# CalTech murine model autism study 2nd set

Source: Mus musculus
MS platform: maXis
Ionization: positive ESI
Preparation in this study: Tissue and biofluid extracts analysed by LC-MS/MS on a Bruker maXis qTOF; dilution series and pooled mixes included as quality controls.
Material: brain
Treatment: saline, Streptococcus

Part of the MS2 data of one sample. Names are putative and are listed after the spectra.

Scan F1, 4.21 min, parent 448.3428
448.343 100 precursor
85.029 11 C4H5O2+
157.052 5
144.104 3 C7H14NO2+
93.072 3 C7H9+
95.087 3 C7H11+
107.086 3 C8H11+
79.056 2 C6H7+
81.070 2 C6H9+
109.102 2 C8H13+
203.140 2
147.121 2
175.149 1 C13H19+
228.891 1
112.105 1
389.275 1
137.103 1
400.769 1
161.133 1 C12H17+
446.309 1
322.214 1
402.762 1
411.769 1
185.131 1
422.896 1
163.153 1
212.102 1
227.178 1
Scan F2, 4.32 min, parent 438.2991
438.300 100 precursor
266.286 48 C18H36N+
284.297 15 C18H38NO+
420.291 10 C21H43NO5P+ (loss of H2O)
267.292 7
436.319 6
367.196 5
244.099 4
238.978 4
210.962 4
436.229 4
215.178 3
155.013 3
302.936 3
93.045 3
97.098 3
322.244 3
329.197 3
415.742 3
274.879 3
345.656 3
91.055 3 C7H7+
128.000 3
285.310 3
211.151 3 C16H19+
311.248 2
393.678 2
172.105 2
Scan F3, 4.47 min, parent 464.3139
464.315 100 precursor
292.303 40 C20H38N+
310.311 16 C20H40NO+
293.304 12
311.314 7
155.012 6
288.000 5
313.289 4
390.279 4 C20H41NO4P+ (loss of C3H6O2)
446.310 4
327.289 4 C20H39O3+
338.119 3
79.054 3 C6H7+
359.038 3
149.115 3
368.790 3
372.112 3
97.068 3
408.221 3
446.282 3
142.945 3
306.295 3
450.068 3
95.088 3
254.227 3
355.922 3
76.046 2
140.067 2
Scan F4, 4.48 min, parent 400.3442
400.343 100 precursor
85.028 24 C4H5O2+
341.269 5 C20H37O4+ (loss of C3H9N)
86.030 4
339.225 3
144.106 2
331.217 2
357.231 2
340.229 2
361.294 2
313.215 2
229.998 2
266.194 2
164.111 2
379.001 2
162.114 1 C7H16NO3+
353.016 1
161.101 1
328.935 1
106.053 1
265.959 1
375.961 1
223.209 1 C15H27O+
305.941 1
119.106 1 C6H15O2+
125.136 1
299.000 1
345.053 1
Scan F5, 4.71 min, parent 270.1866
270.187 100 precursor
242.192 39 C17H24N+ (loss of CO)
184.113 22 C13H14N+ (loss of C5H10O)
214.159 12 C15H20N+ (loss of C3H4O)
200.145 9 C14H18N+ (loss of C4H6O)
172.113 6 C12H14N+ (loss of C6H10O)
243.196 5
144.079 3
185.117 3
215.167 3
244.265 2
168.081 2 C12H10N+
156.081 2 C11H10N+
198.129 1
213.148 1
167.073 1
171.105 1
199.141 1
254.252 1
242.137 1
168.057 1
268.149 1
186.082 1
212.144 1
186.951 1
226.134 1
90.944 1
143.073 1
Scan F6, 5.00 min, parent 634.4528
634.454 100 precursor
291.232 17 C19H31O2+
89.060 17 C4H9O2+
247.207 15 C17H27O+
617.429 14 C33H61O10+ (loss of NH3)
133.087 12 C6H13O3+
177.115 8
121.066 7 C8H9O+
147.081 6 C10H11O+
618.429 5 C32H60NO10+ (loss of CH4)
165.093 4 C10H13O2+
85.101 4 C6H13+
292.239 3
199.094 3
391.190 2
554.305 2
253.147 2 C14H21O4+
553.282 2
90.063 2
567.349 2
122.073 2
149.097 2 C10H13O+
211.134 2 C12H19O3+
166.096 2
318.247 2 C20H32NO2+
336.272 2 C24H34N+
491.292 1 C24H43O10+
87.043 1 C4H7O2+
Scan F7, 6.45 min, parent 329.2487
329.251 100 precursor
135.117 23 C10H15+
131.087 21 C10H11+
117.071 19 C9H9+
145.101 18 C11H13+
311.235 18
133.105 17
91.055 16 C7H7+
175.155 15
81.069 14 C6H9+
109.103 13 C8H13+
95.087 11 C7H11+
185.133 10 C14H17+
173.130 9
175.114 9 C12H15O+
163.154 8
189.164 8 C14H21+
259.167 8
221.158 8
150.098 8
159.115 8
293.244 7
135.081 7 C9H11O+
239.233 7
187.151 7
247.007 7
252.129 7
269.229 6 C20H29+ (loss of C2H4O2)
Scan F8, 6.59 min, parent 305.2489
305.249 100 precursor
287.239 11 C20H31O+ (loss of H2O)
221.153 7 C14H21O2+ (loss of C6H12)
269.228 7 C20H29+ (loss of 2 H2O)
163.147 5
151.149 5 C11H19+
245.225 5
207.140 4 C13H19O2+ (loss of C7H14)
131.088 4 C10H11+
177.166 4 C13H21+
121.103 4 C9H13+
235.170 4 C15H23O2+ (loss of C5H10)
109.100 4
133.102 3 C10H13+
119.088 3 C9H11+
95.085 3 C7H11+
147.118 3 C11H15+
81.071 3 C6H9+
288.245 3
249.186 3 C16H25O2+ (loss of C4H8)
191.181 3 C14H23+
222.168 3
203.143 3 C14H19O+
123.113 2
179.106 2
135.082 2 C9H11O+
79.053 2 C6H7+
135.116 2
Scan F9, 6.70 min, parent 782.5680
184.075 100
782.568 47 precursor
146.984 7
599.508 6
723.499 5 C39H73NaO8P+ (loss of C3H9N)
185.079 4
577.522 3
778.567 2
779.505 2
124.997 2
600.513 2
119.899 2
780.578 2
376.267 2
479.120 1
578.522 1
723.428 1
743.497 1
387.284 1
610.859 1
724.510 1
749.933 1
779.552 1
86.101 1
292.313 1
656.435 1
720.959 1
184.137 1
Scan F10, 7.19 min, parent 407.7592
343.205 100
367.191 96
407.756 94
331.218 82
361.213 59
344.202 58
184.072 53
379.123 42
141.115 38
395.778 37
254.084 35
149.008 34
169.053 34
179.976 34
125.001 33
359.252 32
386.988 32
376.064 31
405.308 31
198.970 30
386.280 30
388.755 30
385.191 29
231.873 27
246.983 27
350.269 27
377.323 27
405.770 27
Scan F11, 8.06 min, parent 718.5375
577.520 100 C37H69O4+
718.539 55 precursor
578.523 38
579.535 7
265.246 5
204.086 4
184.072 3
308.299 3
580.530 3
125.975 3
339.296 3
577.390 2
539.516 2
264.276 2
577.345 2
123.120 2
309.294 2
340.298 2
135.116 2
407.169 2
282.285 1
567.437 1
169.157 1
239.240 1
547.246 1
218.075 1
337.111 1
121.104 1
Scan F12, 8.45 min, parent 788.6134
184.075 100
786.601 22
788.614 11 precursor
605.550 9
185.078 8
603.535 8 C39H71O4+
606.552 5 C38H72NO4+
125.002 4
186.081 4
604.544 3
784.584 3
651.522 2
601.520 1
786.429 1
144.067 1
292.301 1
627.537 1
Scan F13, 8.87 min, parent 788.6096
184.075 100
786.603 29
605.554 15 C39H73O4+
788.614 14 precursor
603.533 7 C39H71O4+
606.554 7
185.079 6
125.003 4
604.533 3
86.096 2
602.518 2
651.532 2
785.589 2
784.575 2
601.527 2
352.278 1
186.080 1
339.297 1
785.517 1
Scan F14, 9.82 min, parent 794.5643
184.075 100
790.624 38
606.555 17
653.550 16
791.626 16
605.553 15 C39H73O4+
185.079 15
794.576 11 precursor
654.555 9
651.535 8
790.565 7
792.575 7
186.079 6
125.002 4
791.567 4
655.565 4
652.543 4
653.483 3
203.182 3
607.558 3
145.102 2
791.531 2
95.087 2
791.711 2
144.072 2
421.277 2
352.284 2
341.323 2
Scan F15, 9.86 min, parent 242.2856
242.287 100 precursor
85.101 11 C6H13+
97.101 4 C7H13+
228.904 3
184.168 3
113.064 2
Scan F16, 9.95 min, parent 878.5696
184.075 100
878.569 26 precursor
125.000 4 C2H6O4P+
185.076 4
186.080 2
695.502 1
305.980 1
Scan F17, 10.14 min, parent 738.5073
184.075 100
735.571 34
734.569 13
597.481 13
125.002 10 C2H6O4P+
185.079 10
736.572 10
735.460 9
598.498 6 C35H69NO4P+
186.081 6
738.510 6 precursor
736.495 3
274.087 3
292.102 3
736.457 2
117.093 2
203.179 2
735.714 2
735.383 2
309.242 2
126.104 2
275.102 2
204.069 2
86.094 2
204.179 2
587.481 2
587.547 2
312.260 2
Scan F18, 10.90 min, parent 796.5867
655.566 100 C43H75O4+
796.586 35 precursor
184.075 34 C5H15NO4P+
656.572 32
651.526 27
793.538 13
657.579 13
792.544 12
652.532 12
793.496 10
358.315 7 C24H40NO+
341.303 6
650.528 6 C39H73NO4P+
87.045 5 C4H7O2+
794.491 4
81.070 4
131.086 4
267.269 4
310.302 4
203.184 4
175.131 4
265.254 4
649.526 3
607.543 3
83.082 3
135.118 3
606.578 3
146.987 3
Scan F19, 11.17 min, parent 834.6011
184.075 100
832.584 61
834.597 38 precursor
651.534 34
649.516 21 C36H74O7P+
652.542 14
146.983 13
773.510 11
87.043 8 C4H7O2+
341.309 6 C21H41O3+
653.546 5
203.128 5 C10H19O4+
185.077 5
774.511 4
650.514 4
283.998 4
200.123 4
766.568 3
125.002 3
258.173 3
86.096 3
145.103 3
651.461 2
117.067 2
765.495 2
135.127 2
119.085 2
233.170 2
Scan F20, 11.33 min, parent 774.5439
774.544 100 precursor
385.274 96
390.280 31
184.076 30
633.525 25
386.281 22
508.282 14 C27H43NO6P+
634.523 11
771.517 11
391.279 11
292.301 7 C20H38N+
119.085 7 C9H11+
133.102 6 C10H13+
131.086 6 C10H11+
770.510 5
772.525 5
117.072 5
305.286 5 C21H37O+
145.102 4 C11H13+
464.320 4
509.285 4
91.054 3
121.102 3
387.281 3
135.118 3
354.278 3
164.013 3
107.087 3
Scan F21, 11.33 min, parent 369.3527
369.352 100 precursor
147.118 25 C11H15+
161.134 17 C12H17+
149.135 11 C11H17+
121.101 11 C9H13+
95.085 11 C7H11+
135.118 9 C10H15+
215.182 9 C16H23+
133.099 9
119.085 8 C9H11+
159.120 8
109.103 7 C8H13+
83.087 7 C6H11+
97.102 6 C7H13+
105.071 6 C8H9+
193.196 6 C14H25+
175.152 6
231.221 5
257.229 5 C19H29+
243.209 5
189.164 5 C14H21+
107.087 5 C8H11+
81.070 5 C6H9+
217.196 4 C16H25+
163.154 4
245.234 4
233.228 4 C17H29+
201.164 4 C15H21+
Scan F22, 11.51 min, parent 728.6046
184.075 100
264.270 43 C18H34N+
710.596 17 C42H80NO7+ (loss of H2O)
548.543 14 C36H70NO2+
265.275 8
282.281 7 C18H36NO+
711.593 7
252.270 6 C17H34N+
530.534 4 C36H68NO+
549.539 4 C40H69+
125.001 4
566.551 2
185.079 2
253.274 2
86.097 1
339.287 1
283.281 1
532.539 1
550.552 1
Scan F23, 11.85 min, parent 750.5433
750.544 100 precursor
361.276 72 C23H37O3+
609.524 31
390.279 29
610.528 15
184.073 12 C5H15NO4P+
362.279 11
747.510 8
747.604 7
748.528 6
391.291 6
485.290 5
292.303 5 C20H38N+
748.591 4
385.280 4
484.285 4 C25H43NO6P+
203.179 4 C15H23+
387.295 4
93.071 3 C7H9+
697.479 3
107.088 3
746.598 3
331.280 3
269.224 3
573.476 3
386.278 2
464.308 2
173.134 2
Scan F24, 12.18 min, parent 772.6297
264.270 100 C18H34N+
754.619 92 C44H84NO8+ (loss of H2O)
592.570 44 C38H74NO3+
755.626 43
574.554 26 C38H72NO2+
252.271 18 C17H34N+
265.273 17
282.281 12 C18H36NO+
593.572 11
756.624 10
184.077 9 C12H10NO+
575.558 8
610.576 7 C38H76NO4+
562.568 5
770.683 5
576.566 5
760.582 5
772.625 4 precursor
756.552 4
563.560 4
328.319 4
611.586 4
577.581 4
292.301 4
253.275 4
594.575 3
387.290 3
757.616 3

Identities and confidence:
F1 (448.3428): acylcarnitine; CAR 20:4; C27H45NO4; [M+H]+. The chain is known only by its carbons and double bonds.
F2 (438.2991): Composition C21H45NO6P+; not identified further.
F3 (464.3139): Composition C23H47NO6P+; not identified further.
F4 (400.3442): Composition C23H46NO4+; not identified further.
F5 (270.1866): C18H24NO+; most likely C18H23NO as [M+H]+. No structure assigned.
F6 (634.4528): Composition C33H64NO10+; not identified further.
F7 (329.2487): Composition C22H33O2+; not identified further.
F8 (305.2489): C20H33O2+; most likely C20H32O2 as [M+H]+. No structure assigned.
F9 (782.5680): Composition C42H82NNaO8P+; not identified further.
F10 (407.7592): Unassigned.
F11 (718.5375): Lipid: PE 34:1 (C39H76NO8P, [M+H]+).
F12 (788.6134): C44H87NO8P+; most likely C44H86NO8P as [M+H]+. No structure assigned. Likely class: Glycerophospholipids.
F13 (788.6096): C44H87NO8P+; most likely C44H86NO8P as [M+H]+. No structure assigned.
F14 (794.5643): Composition C45H81NO8P+; not identified further. Likely class: Glycerophospholipids.
F15 (242.2856): Composition C16H36N+; not identified further. Likely class: Organonitrogen compounds.
F16 (878.5696): Lipid: PC 44:12 (C52H80NO8P, [M+H]+).
F17 (738.5073): Composition C41H73NO8P+; not identified further.
F18 (796.5867): Composition C45H83NO8P+; not identified further.
F19 (834.6011): Lipid PC 40:6 (C48H84NO8P, [M+H]+); chains and positions are not fixed.
F20 (774.5439): Composition C45H77NO7P+; not identified further.
F21 (369.3527): Composition C27H45+; not identified further.
F22 (728.6046): HexCer 18:1;O2/18:0, C42H81NO8, [M+H]+; hexosylceramide by its class-specific fragments.
F23 (750.5433): Composition C43H77NO7P+; not identified further.
F24 (772.6297): C44H86NO9+; most likely C44H85NO9 as [M+H]+. No structure assigned.
